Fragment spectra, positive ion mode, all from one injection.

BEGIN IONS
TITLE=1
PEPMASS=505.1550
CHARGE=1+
81.0335 2
91.0541 3
119.0490 10 C8H7O+
147.0439 12 C9H7O2+
175.0389 42 C10H7O3+
207.0652 100 C11H11O4+
351.1079 7 C17H19O8+ loss of C4H10O6
369.1205 2
END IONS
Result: Composition C21H29O14+; not identified further. Estimated probability 1.00. Observed at 2.1 min.

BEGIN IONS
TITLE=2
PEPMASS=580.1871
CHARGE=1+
81.0336 2
145.0284 14 C9H5O2+
163.0390 100 C9H7O3+
177.0546 80 C10H9O3+
181.0495 5 C9H9O4+
307.0806 7 C15H15O7+
321.0962 5 C16H17O7+
325.0919 6 C15H17O8+
339.1076 5 C16H19O8+
END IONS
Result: Tentative composition C23H34NO16+. Another ion of the same compound would help confirm this. Estimated probability 0.74. Observed at 2.2 min.

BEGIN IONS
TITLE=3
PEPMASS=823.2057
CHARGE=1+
118.8925 7
171.0737 5
172.1885 6
305.0436 6
335.0515 8 C17H12NaO6+
371.0070 6 C8H12NaO15+
437.0848 28
455.0923 8
467.0939 21 C22H20NaO10+
485.1103 7 C15H26NaO16+
583.6257 6
600.2316 5 C33H37NaO9+•
625.5778 7
823.2061 100 C38H40NaO19+ precursor
END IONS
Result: C38H40NaO19+; most likely C38H40O19 as [M+Na]+. No structure assigned. Estimated probability 0.98. Observed at 2.6 min.
Chance of each structure for C38H40O19 [M+Na]+: 6'''-O-Sinapoylsaponarin, COc1cc(C=CC(=O)OCC2OC(Oc3cc4oc(-c5ccc(O)cc5)cc(=O)c4c(O)c3C3OC(CO)C(O)C(O)C3O)C(O)C(O)C2O)cc(OC)c1O 0.15; 2''-O-(6-sinapoylglucosyl)isovitexin, COc1cc(C=CC(=O)OCC2OC(OC3C(c4c(O)cc5oc(-c6ccc(O)cc6)cc(=O)c5c4O)OC(CO)C(O)C3O)C(O)C(O)C2O)cc(OC)c1O 0.08; COc1cc(C=CC(=O)Oc2ccc(-c3cc(=O)c4c(O)c(C5OC(CO)C(O)C(O)C5OC5OC(CO)C(O)C(O)C5O)c(O)cc4o3)cc2)cc(OC)c1O 0.04; other 0.73

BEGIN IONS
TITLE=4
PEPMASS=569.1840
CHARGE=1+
245.0787 17 C12H14NaO4+
347.0953 100 C12H20NaO10+
569.1848 47 C24H34NaO14+ precursor
END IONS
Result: C24H34NaO14+; most likely C24H34O14 as [M+Na]+. No structure assigned. Estimated probability 0.99. Observed at 2.9 min.

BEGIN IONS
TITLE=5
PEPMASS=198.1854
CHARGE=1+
83.0856 7 C6H11+ loss of C6H13NO
90.0704 4
91.0543 100 C7H7+ loss of C5H17NO
97.0653 3
97.1011 6 C7H13+ loss of C5H11NO
114.0909 4
163.1483 14 C12H19+ loss of H2O + NH3
181.1586 6 C12H21O+ loss of NH3
198.1849 27 C12H24NO+ precursor
END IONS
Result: Composition C12H24NO+; not identified further. Estimated probability 0.99. Observed at 3.7 min.

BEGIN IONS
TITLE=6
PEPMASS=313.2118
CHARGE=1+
101.0599 14 C5H9O2+
109.0649 9 C7H9O+
135.1168 20 C10H15+ loss of C6H14N2O4
136.1118 2
152.1434 55 C10H18N+ loss of C6H11NO4
177.1277 7 C12H17O+ loss of C4H12N2O3
194.1539 100 C12H20NO+ loss of C4H9NO3
236.1646 95 C14H22NO2+ loss of C2H7NO2
313.2112 2 C16H29N2O4+ precursor
END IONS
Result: Formula only (level 4): C16H28N2O4, [M+H]+. Observed at 4.1 min.

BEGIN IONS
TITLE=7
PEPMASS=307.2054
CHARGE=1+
95.0493 55 C6H7O+
105.0700 41 C8H9+
119.0855 47 C9H11+ loss of C13H16O
133.1013 100 C10H13+ loss of C12H14O
143.0855 59 C11H11+ loss of C11H16O
145.1010 53 C11H13+ loss of C11H14O
157.1011 53 C12H13+ loss of C10H14O
169.1013 49 C13H13+ loss of C9H14O
171.1165 44 C13H15+ loss of C9H12O
173.1319 42 C13H17+ loss of C9H10O
182.1086 56 C14H14+•
197.1328 56 C15H17+ loss of C7H10O
221.1323 59 C17H17+ loss of C5H10O
307.2047 63 C22H27O+ precursor
END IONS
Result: Tentative composition C22H27O+. Estimated probability 0.81. Observed at 4.6 min.

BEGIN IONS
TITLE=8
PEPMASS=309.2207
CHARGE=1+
81.0701 39 C6H9+
93.0698 69 C7H9+
95.0492 40 C6H7O+
95.0854 39 C7H11+
105.0699 57 C8H9+
107.0854 34 C8H11+
119.0853 60 C9H11+ loss of C13H18O
121.1011 100 C9H13+ loss of C13H16O
131.0853 35 C10H11+ loss of C12H18O
133.1012 49 C10H13+ loss of C12H16O
145.1011 51 C11H13+ loss of C11H16O
157.1007 32 C12H13+ loss of C10H16O
159.1167 42 C12H15+ loss of C10H14O
309.2207 31 C22H29O+ precursor
END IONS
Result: Composition C22H29O+; not identified further. Estimated probability 0.97. Observed at 5.2 min.
Chance of each structure: CC(C=CC=C(C)C=CC1C(C)=CC(O)CC1(C)C)=CC=CC=O as [M+H-H2O]+ 0.19; CC(C=CC=C(C)C=CC=CC1=C(C)C=CCC1(C)C)=CC=O as [M+H]+ 0.11; 2,6,11,15-tetramethyloctadeca-2,4,6,8,10,12,14,16-octaenal, CC=CC(C)=CC=CC(C)=CC=CC=C(C)C=CC=C(C)C=O as [M+H]+ 0.04; other 0.66

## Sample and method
Organism: Cucumis melo
Instrument: Q Exactive
Study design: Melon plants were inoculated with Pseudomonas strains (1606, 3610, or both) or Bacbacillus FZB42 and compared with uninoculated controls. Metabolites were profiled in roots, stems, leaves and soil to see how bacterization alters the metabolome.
Sample metadata: material: leaf 1; treatment: Pseudomonas 3610
Data set: bacterized plants
MassIVE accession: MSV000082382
